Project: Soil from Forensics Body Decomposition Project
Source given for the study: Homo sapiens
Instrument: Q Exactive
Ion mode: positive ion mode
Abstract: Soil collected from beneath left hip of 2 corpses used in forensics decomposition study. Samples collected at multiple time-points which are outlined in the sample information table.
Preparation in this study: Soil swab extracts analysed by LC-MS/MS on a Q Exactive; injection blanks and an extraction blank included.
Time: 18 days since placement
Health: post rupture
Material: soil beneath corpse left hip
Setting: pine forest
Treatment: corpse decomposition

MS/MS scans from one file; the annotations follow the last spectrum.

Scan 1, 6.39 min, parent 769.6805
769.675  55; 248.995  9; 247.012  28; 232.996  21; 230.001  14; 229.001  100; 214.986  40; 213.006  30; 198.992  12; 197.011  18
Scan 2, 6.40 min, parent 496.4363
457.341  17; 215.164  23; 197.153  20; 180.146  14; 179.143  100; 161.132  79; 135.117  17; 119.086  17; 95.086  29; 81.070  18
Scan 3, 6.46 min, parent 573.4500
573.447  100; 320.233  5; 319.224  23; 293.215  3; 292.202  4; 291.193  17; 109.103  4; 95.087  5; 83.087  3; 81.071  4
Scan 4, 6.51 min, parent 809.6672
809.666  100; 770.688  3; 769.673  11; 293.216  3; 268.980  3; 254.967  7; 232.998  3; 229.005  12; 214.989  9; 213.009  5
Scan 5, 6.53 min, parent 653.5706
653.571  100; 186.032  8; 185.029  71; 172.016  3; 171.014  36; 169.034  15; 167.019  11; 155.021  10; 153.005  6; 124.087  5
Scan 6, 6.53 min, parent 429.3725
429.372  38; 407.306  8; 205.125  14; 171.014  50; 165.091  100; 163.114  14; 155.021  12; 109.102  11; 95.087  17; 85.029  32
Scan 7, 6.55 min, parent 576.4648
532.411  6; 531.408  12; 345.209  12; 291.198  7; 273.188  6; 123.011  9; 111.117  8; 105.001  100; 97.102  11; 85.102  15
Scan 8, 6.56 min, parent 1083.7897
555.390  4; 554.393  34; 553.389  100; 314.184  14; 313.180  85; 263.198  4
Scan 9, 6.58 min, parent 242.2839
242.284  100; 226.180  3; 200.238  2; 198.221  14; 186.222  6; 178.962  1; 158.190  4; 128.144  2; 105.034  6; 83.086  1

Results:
1 (769.6805): Unassigned.
2 (496.4363): The ion is C30H58NO4+. Confidence 0.99.
Annotated peaks: 81.070 = C6H9+; 95.086 = C7H11+; 119.086 = C9H11+; 161.132 = C12H17+; 179.143 = C12H19O+; 197.153 = C12H21O2+; 215.164 = C12H23O3+
3 (573.4500): Unassigned.
4 (809.6672): No annotation.
5 (653.5706): No annotation.
6 (429.3725): The ion is C29H49O2+. Confidence 0.98.
Annotated peaks: 85.029 = C4H5O2+; 109.102 = C8H13+; 165.091 = C10H13O2+; 429.372 = C29H49O2+ (precursor)
7 (576.4648): Likely formula C32H62O5S ([M+NH4]+, ion C32H66NO5S+). Confidence 0.93.
Annotated peaks: 85.102 = C6H13+; 97.102 = C7H13+; 105.001 = C3H5O2S+; 111.117 = C8H15+; 123.011 = C3H7O3S+; 273.188 = C15H29O2S+; 531.408 = C30H59O5S+ (loss of C2H7N)
8 (1083.7897): Unassigned.
9 (242.2839): The ion is C16H36N+. Likely class: Organonitrogen compounds.
Annotated peaks: 83.086 = C6H11+; 128.144 = C8H18N+; 158.190 = C10H24N+ (loss of C6H12); 186.222 = C12H28N+ (loss of C4H8); 198.221 = C13H28N+ (loss of C3H8); 200.238 = C13H30N+ (loss of C3H6); 242.284 = C16H36N+ (precursor)
